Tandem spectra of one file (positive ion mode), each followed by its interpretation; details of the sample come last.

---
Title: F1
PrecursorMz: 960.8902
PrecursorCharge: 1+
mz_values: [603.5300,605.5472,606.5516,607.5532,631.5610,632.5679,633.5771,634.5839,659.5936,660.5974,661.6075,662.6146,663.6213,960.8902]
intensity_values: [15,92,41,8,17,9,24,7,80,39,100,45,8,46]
Lipid: TG 58:2 (C61H114O6, [M+NH4]+). Eluted at 639 s. Collision energy 20.
Peaks:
m/z 605.5472 C39H73O4+
m/z 960.8902 C61H118NO6+ precursor

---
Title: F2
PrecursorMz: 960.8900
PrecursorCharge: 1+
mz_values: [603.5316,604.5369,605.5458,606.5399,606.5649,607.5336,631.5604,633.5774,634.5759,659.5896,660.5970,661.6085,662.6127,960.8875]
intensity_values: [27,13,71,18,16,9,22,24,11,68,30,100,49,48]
triacylglycerol; TG 58:2; C61H114O6; [M+NH4]+. Sum composition; the individual chains are not resolved. Eluted at 640 s. Collision energy 20.
Peaks:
m/z 634.5759 C40H76NO4+
m/z 960.8875 C61H118NO6+ precursor

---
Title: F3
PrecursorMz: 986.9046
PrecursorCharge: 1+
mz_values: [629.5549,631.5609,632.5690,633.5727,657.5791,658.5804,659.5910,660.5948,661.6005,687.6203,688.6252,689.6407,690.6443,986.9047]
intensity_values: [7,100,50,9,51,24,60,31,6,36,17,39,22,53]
Level 4: C63H120NO6+. Eluted at 643 s. Collision energy 20.
Peaks:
m/z 657.5791 C43H77O4+
m/z 660.5948 C42H78NO4+
m/z 689.6407 C45H85O4+
m/z 986.9047 C63H120NO6+ precursor

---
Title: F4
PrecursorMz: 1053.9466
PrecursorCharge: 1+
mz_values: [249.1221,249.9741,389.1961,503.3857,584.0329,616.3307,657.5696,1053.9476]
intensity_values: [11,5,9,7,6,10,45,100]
Ion formula C67H125N2O6+; adduct and structure open. This ion alone may not settle the call. Eluted at 643 s. Collision energy 20.
Peaks:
m/z 249.1221 C13H17N2O3+
m/z 389.1961 C22H29O6+
m/z 503.3857 C30H51N2O4+
m/z 657.5696 C42H75NO4+•
m/z 1053.9476 C67H125N2O6+ precursor

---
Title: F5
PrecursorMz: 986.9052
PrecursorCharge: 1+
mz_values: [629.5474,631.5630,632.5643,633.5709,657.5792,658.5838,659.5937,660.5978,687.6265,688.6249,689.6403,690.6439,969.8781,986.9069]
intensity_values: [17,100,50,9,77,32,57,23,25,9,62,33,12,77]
Ion formula C63H120NO6+; adduct and structure open. Class: Glycerolipids. Eluted at 644 s. Collision energy 20.
Peaks:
m/z 629.5474 C41H73O4+
m/z 631.5630 C41H75O4+
m/z 632.5643 C40H74NO4+
m/z 657.5792 C43H77O4+
m/z 687.6265 C45H83O4+
m/z 688.6249 C44H82NO4+
m/z 986.9069 C63H120NO6+ precursor

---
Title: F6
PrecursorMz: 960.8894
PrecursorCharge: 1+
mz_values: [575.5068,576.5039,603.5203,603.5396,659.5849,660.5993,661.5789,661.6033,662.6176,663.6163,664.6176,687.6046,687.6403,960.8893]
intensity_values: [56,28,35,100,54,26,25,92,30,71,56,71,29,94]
Level 4: C61H118NO6+. Eluted at 645 s. Collision energy 20.
Peaks:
m/z 603.5203 C38H69NO4+•
m/z 659.5849 C42H77NO4+•
m/z 661.5789 C42H77O5+
m/z 661.6033 C42H79NO4+•
m/z 960.8893 C61H118NO6+ precursor

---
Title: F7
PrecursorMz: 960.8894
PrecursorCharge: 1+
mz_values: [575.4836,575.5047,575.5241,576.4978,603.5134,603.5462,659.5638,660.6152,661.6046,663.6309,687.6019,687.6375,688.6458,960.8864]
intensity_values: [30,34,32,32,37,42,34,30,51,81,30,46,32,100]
Precursor ion composition C61H118NO6+; no structure assigned. Eluted at 645 s. Collision energy 20.
Peaks:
m/z 575.5047 C37H67O4+
m/z 575.5241 C34H71O6+
m/z 576.4978 C36H66NO4+
m/z 660.6152 C39H82NO6+
m/z 663.6309 C43H83O4+
m/z 688.6458 C41H86NO6+
m/z 960.8864 C61H118NO6+ precursor

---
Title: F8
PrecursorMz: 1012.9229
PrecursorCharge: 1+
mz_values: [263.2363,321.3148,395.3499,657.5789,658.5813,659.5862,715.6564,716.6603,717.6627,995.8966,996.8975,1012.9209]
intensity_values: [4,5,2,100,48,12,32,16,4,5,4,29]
triacylglycerol; TG 62:4; C65H118O6; [M+NH4]+. Sum composition; the individual chains are not resolved. Eluted at 646 s. Collision energy 20.
Peaks:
m/z 321.3148 C22H41O+
m/z 657.5789 C43H77O4+
m/z 715.6564 C47H87O4+
m/z 995.8966 C65H119O6+ (NH3 lost)
m/z 996.8975 C64H118NO6+ (CH4 lost)
m/z 1012.9209 C65H122NO6+ precursor

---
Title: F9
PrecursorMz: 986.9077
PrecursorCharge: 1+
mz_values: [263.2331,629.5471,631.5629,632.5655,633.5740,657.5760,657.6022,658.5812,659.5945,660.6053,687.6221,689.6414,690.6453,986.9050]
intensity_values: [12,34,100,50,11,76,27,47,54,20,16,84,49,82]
triacylglycerol; TG 60:3; C63H116O6; [M+NH4]+. Eluted at 646 s. Collision energy 20.
Peaks:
m/z 631.5629 C41H75O4+
m/z 657.6022 C40H81O6+
m/z 659.5945 C43H79O4+
m/z 660.6053 C43H80O4+•
m/z 689.6414 C45H85O4+
m/z 986.9050 C63H120NO6+ precursor

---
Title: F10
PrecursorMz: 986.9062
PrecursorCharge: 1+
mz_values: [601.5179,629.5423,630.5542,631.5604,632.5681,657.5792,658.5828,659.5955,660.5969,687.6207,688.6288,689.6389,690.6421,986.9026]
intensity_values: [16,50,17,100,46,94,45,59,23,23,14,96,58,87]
The ion is best explained as C63H120NO6+. Eluted at 648 s. Collision energy 20.
Peaks:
m/z 601.5179 C39H69O4+
m/z 657.5792 C43H77O4+
m/z 659.5955 C43H79O4+
m/z 690.6421 C44H84NO4+
m/z 986.9026 C63H120NO6+ precursor

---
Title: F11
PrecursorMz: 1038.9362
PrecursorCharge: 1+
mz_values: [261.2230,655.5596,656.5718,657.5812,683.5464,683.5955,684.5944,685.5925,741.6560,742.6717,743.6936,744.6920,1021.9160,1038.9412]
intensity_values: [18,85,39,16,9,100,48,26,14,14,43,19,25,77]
Ion formula C67H124NO6+; adduct and structure open. Class: Glycerolipids. Eluted at 648 s. Collision energy 20.
Peaks:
m/z 656.5718 C43H76O4+•
m/z 657.5812 C43H77O4+
m/z 683.5955 C45H79O4+
m/z 684.5944 C44H78NO4+
m/z 742.6717 C48H88NO4+
m/z 743.6936 C49H91O4+
m/z 1021.9160 C67H121O6+ (NH3 lost)
m/z 1038.9412 C67H124NO6+ precursor

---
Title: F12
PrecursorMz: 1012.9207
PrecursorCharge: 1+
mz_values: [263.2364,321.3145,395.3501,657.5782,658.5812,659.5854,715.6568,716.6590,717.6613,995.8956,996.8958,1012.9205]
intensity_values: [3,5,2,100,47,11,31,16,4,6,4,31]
[M+NH4]+ of TG 62:4, C65H118O6 (rule-based lipid annotation). Eluted at 648 s. Collision energy 20.
Peaks:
m/z 321.3145 C22H41O+
m/z 715.6568 C47H87O4+
m/z 716.6590 C46H86NO4+
m/z 995.8956 C65H119O6+ (NH3 lost)
m/z 996.8958 C64H118NO6+ (CH4 lost)
m/z 1012.9205 C65H122NO6+ precursor

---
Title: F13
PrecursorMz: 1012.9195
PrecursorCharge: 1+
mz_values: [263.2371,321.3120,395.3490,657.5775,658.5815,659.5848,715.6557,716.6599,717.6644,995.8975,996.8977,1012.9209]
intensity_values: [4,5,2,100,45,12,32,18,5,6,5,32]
[M+NH4]+ of TG 62:4, C65H118O6 (rule-based lipid annotation). Sum composition; the individual chains are not resolved. Eluted at 649 s. Collision energy 20.
Peaks:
m/z 995.8975 C65H119O6+ (NH3 lost)
m/z 996.8977 C64H118NO6+ (CH4 lost)
m/z 1012.9209 C65H122NO6+ precursor

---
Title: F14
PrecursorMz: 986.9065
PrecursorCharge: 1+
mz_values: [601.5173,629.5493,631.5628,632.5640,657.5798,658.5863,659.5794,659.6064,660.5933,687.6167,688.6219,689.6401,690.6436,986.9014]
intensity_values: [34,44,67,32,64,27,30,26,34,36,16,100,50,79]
Precursor ion composition C63H120NO6+; no structure assigned. Eluted at 650 s. Collision energy 20.
Peaks:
m/z 601.5173 C39H69O4+
m/z 629.5493 C41H73O4+
m/z 631.5628 C41H75O4+
m/z 657.5798 C43H77O4+
m/z 658.5863 C43H78O4+•
m/z 660.5933 C42H78NO4+
m/z 687.6167 C44H81NO4+•
m/z 986.9014 C63H120NO6+ precursor

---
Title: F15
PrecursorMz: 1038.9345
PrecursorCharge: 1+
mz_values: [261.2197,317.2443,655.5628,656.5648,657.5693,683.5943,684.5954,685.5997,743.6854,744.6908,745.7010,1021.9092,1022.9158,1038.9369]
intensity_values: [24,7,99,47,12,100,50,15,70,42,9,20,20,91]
Ion formula C67H124NO6+; adduct and structure open. Class: Glycerolipids. Eluted at 651 s. Collision energy 20.
Peaks:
m/z 655.5628 C43H75O4+
m/z 683.5943 C45H79O4+
m/z 684.5954 C44H78NO4+
m/z 1022.9158 C66H120NO6+ (CH4 lost)
m/z 1038.9369 C67H124NO6+ precursor

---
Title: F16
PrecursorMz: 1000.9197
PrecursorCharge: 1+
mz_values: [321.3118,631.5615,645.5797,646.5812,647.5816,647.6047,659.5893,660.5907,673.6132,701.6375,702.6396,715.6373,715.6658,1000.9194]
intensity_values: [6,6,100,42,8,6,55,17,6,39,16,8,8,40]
Lipid: TG 61:3 (C64H118O6, [M+NH4]+). Only the total of carbons and double bonds is known. Eluted at 651 s. Collision energy 20.
Peaks:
m/z 645.5797 C42H77O4+
m/z 673.6132 C44H81O4+
m/z 1000.9194 C64H122NO6+ precursor

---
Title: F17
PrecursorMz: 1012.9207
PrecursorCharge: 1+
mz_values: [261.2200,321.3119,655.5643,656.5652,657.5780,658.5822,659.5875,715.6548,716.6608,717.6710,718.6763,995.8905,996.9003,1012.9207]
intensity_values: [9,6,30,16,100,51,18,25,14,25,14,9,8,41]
Lipid: TG 62:4 (C65H118O6, [M+NH4]+). Eluted at 652 s. Collision energy 20.
Peaks:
m/z 261.2200 C18H29O+
m/z 655.5643 C43H75O4+
m/z 996.9003 C64H118NO6+ (CH4 lost)
m/z 1012.9207 C65H122NO6+ precursor

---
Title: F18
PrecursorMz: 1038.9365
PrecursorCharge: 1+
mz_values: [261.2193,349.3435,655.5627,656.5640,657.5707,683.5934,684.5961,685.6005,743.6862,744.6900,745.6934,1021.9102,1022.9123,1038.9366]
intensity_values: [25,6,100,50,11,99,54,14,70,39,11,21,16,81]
Ion formula C67H124NO6+; adduct and structure open. Class: Glycerolipids. Eluted at 652 s. Collision energy 20.
Peaks:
m/z 655.5627 C43H75O4+
m/z 657.5707 C42H75NO4+•
m/z 684.5961 C44H78NO4+
m/z 744.6900 C48H90NO4+
m/z 1022.9123 C66H120NO6+ (CH4 lost)
m/z 1038.9366 C67H124NO6+ precursor

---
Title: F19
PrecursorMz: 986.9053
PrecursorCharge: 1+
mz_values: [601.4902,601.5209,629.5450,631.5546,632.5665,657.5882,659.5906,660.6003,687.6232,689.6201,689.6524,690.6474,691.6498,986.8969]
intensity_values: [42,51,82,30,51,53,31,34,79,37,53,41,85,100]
Precursor ion composition C63H120NO6+; no structure assigned. Eluted at 653 s. Collision energy 20.
Peaks:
m/z 601.5209 C39H69O4+
m/z 631.5546 C40H73NO4+•

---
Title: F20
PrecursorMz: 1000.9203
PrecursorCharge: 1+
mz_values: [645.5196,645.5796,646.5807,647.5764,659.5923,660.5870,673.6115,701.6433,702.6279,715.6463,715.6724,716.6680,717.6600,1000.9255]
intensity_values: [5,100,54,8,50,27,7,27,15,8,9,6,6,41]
Level 3: TG 61:3 | C64H118O6 | [M+NH4]+. Only the total of carbons and double bonds is known. Eluted at 654 s. Collision energy 20.
Peaks:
m/z 645.5796 C42H77O4+
m/z 673.6115 C44H81O4+
m/z 701.6433 C46H85O4+
m/z 1000.9255 C64H122NO6+ precursor

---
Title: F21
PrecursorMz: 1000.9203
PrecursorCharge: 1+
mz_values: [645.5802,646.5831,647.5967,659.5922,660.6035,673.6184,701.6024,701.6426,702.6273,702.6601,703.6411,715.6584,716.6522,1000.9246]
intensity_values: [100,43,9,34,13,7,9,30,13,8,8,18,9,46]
Level 3: TG 61:3 | C64H118O6 | [M+NH4]+. Eluted at 655 s. Collision energy 20.
Peaks:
m/z 645.5802 C42H77O4+
m/z 647.5967 C42H79O4+
m/z 660.6035 C43H80O4+•
m/z 701.6426 C46H85O4+
m/z 702.6601 C42H88NO6+
m/z 715.6584 C47H87O4+
m/z 716.6522 C46H86NO4+
m/z 1000.9246 C64H122NO6+ precursor

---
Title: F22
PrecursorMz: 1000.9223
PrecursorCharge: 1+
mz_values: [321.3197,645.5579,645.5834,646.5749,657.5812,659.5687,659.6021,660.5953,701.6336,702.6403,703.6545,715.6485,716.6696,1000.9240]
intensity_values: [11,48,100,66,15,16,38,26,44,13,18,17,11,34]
Ion formula C64H122NO6+; adduct and structure open. Class: Glycerolipids. Eluted at 656 s. Collision energy 20.
Peaks:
m/z 645.5834 C42H77O4+
m/z 646.5749 C41H76NO4+
m/z 657.5812 C43H77O4+
m/z 660.5953 C42H78NO4+
m/z 701.6336 C45H83NO4+•
m/z 702.6403 C45H84NO4+
m/z 715.6485 C46H85NO4+•
m/z 716.6696 C47H88O4+•
m/z 1000.9240 C64H122NO6+ precursor

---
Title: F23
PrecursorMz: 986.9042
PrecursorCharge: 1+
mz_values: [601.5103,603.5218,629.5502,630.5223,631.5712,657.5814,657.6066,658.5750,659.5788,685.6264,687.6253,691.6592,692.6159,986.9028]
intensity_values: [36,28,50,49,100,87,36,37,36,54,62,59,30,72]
Level 4: C63H120NO6+. Eluted at 657 s. Collision energy 20.
Peaks:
m/z 603.5218 C38H69NO4+•
m/z 629.5502 C41H73O4+
m/z 630.5223 C40H70O5+•
m/z 657.5814 C43H77O4+
m/z 657.6066 C43H79NO3+•
m/z 658.5750 C42H76NO4+
m/z 687.6253 C45H83O4+
m/z 691.6592 C45H87O4+
m/z 692.6159 C43H82NO5+
m/z 986.9028 C63H120NO6+ precursor

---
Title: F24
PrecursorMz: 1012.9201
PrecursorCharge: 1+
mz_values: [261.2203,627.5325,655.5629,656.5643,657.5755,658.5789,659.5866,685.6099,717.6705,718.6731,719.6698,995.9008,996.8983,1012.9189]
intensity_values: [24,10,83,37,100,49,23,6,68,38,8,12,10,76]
Precursor ion composition C65H122NO6+; no structure assigned. Eluted at 657 s. Collision energy 20.
Peaks:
m/z 261.2203 C18H29O+
m/z 627.5325 C41H71O4+
m/z 655.5629 C43H75O4+
m/z 659.5866 C42H77NO4+•
m/z 685.6099 C45H81O4+
m/z 718.6731 C46H88NO4+
m/z 995.9008 C65H119O6+ (NH3 lost)
m/z 996.8983 C64H118NO6+ (CH4 lost)
m/z 1012.9189 C65H122NO6+ precursor

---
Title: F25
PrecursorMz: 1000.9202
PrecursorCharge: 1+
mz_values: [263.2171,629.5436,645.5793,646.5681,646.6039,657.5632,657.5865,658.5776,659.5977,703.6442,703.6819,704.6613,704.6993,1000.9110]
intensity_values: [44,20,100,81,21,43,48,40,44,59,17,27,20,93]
Precursor ion composition C64H122NO6+; no structure assigned. Eluted at 659 s. Collision energy 20.
Peaks:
m/z 645.5793 C42H77O4+
m/z 658.5776 C42H76NO4+
m/z 659.5977 C43H79O4+
m/z 703.6442 C45H85NO4+•

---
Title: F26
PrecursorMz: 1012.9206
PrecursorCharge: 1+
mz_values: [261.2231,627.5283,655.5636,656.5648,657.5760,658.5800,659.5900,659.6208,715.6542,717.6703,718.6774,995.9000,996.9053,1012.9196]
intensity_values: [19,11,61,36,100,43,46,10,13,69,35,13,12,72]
Formula only (level 4): ion C65H122NO6+; adduct uncertain. Eluted at 659 s. Collision energy 20.
Peaks:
m/z 655.5636 C43H75O4+
m/z 656.5648 C42H74NO4+
m/z 995.9000 C65H119O6+ (NH3 lost)
m/z 996.9053 C65H120O6+•
m/z 1012.9196 C65H122NO6+ precursor

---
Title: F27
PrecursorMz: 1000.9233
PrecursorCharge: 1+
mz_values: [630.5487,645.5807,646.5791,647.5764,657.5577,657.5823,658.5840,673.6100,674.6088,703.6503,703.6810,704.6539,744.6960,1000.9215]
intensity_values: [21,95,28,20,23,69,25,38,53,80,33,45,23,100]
Ion formula C64H122NO6+; adduct and structure open. Class: Glycerolipids. Eluted at 661 s. Collision energy 20.
Peaks:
m/z 630.5487 C40H72NO4+
m/z 645.5807 C42H77O4+
m/z 646.5791 C41H76NO4+
m/z 657.5823 C43H77O4+
m/z 673.6100 C44H81O4+
m/z 674.6088 C43H80NO4+
m/z 703.6503 C45H85NO4+•
m/z 704.6539 C45H86NO4+
m/z 744.6960 C49H92O4+•
m/z 1000.9215 C64H122NO6+ precursor

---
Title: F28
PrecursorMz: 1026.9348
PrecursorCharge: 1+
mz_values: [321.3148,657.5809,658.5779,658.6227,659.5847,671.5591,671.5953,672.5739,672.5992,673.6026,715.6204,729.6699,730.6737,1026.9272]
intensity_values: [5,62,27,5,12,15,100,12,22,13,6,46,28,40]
Ion formula C66H124NO6+; adduct and structure open. Class: Glycerolipids. Eluted at 662 s. Collision energy 20.
Peaks:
m/z 321.3148 C22H41O+
m/z 657.5809 C43H77O4+
m/z 658.5779 C42H76NO4+
m/z 671.5591 C43H75O5+
m/z 671.5953 C44H79O4+
m/z 673.6026 C43H79NO4+•
m/z 715.6204 C46H83O5+
m/z 730.6737 C47H88NO4+

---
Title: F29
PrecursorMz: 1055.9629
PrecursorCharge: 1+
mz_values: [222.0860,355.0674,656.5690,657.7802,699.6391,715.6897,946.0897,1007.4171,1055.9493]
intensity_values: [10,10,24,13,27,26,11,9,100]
Ion formula C67H127N2O6+; adduct and structure open. This ion alone may not settle the call. Eluted at 663 s. Collision energy 20.
Peaks:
m/z 699.6391 C45H83N2O3+
m/z 715.6897 C43H91N2O5+

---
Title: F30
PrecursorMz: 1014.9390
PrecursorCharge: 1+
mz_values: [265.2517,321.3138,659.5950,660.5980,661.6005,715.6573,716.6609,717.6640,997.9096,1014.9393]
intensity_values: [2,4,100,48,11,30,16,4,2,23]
Lipid: TG 62:3 (C65H120O6, [M+NH4]+). Sum composition; the individual chains are not resolved. Eluted at 664 s. Collision energy 20.
Peaks:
m/z 321.3138 C22H41O+
m/z 659.5950 C43H79O4+
m/z 715.6573 C47H87O4+
m/z 1014.9393 C65H124NO6+ precursor

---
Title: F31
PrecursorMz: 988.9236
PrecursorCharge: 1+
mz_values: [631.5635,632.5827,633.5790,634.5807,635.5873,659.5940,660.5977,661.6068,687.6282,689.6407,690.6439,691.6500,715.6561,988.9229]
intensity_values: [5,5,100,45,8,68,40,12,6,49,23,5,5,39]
[M+NH4]+ of TG 60:2, C63H118O6 (rule-based lipid annotation). Eluted at 664 s. Collision energy 20.
Peaks:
m/z 631.5635 C41H75O4+
m/z 632.5827 C37H78NO6+
m/z 633.5790 C41H77O4+
m/z 659.5940 C43H79O4+
m/z 687.6282 C45H83O4+
m/z 689.6407 C45H85O4+
m/z 988.9229 C63H122NO6+ precursor

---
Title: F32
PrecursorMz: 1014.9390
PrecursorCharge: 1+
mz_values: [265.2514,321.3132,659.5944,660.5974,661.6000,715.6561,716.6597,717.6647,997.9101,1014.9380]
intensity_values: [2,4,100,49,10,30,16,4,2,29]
triacylglycerol; TG 62:3; C65H120O6; [M+NH4]+. Eluted at 664 s. Collision energy 20.
Peaks:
m/z 659.5944 C43H79O4+
m/z 1014.9380 C65H124NO6+ precursor

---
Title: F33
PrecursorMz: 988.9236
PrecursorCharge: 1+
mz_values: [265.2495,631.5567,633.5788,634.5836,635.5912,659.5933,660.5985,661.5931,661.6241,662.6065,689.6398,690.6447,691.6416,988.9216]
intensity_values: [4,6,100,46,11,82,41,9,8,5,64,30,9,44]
[M+NH4]+ of TG 60:2, C63H118O6 (rule-based lipid annotation). Sum composition; the individual chains are not resolved. Eluted at 665 s. Collision energy 20.
Peaks:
m/z 633.5788 C41H77O4+
m/z 662.6065 C42H80NO4+
m/z 988.9216 C63H122NO6+ precursor

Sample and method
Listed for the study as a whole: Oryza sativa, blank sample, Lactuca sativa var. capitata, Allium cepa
Mass spectrometer: Waters Xevo G2 Q-Tof
Sample: tissue: seed; organism: Brassica napus
Study: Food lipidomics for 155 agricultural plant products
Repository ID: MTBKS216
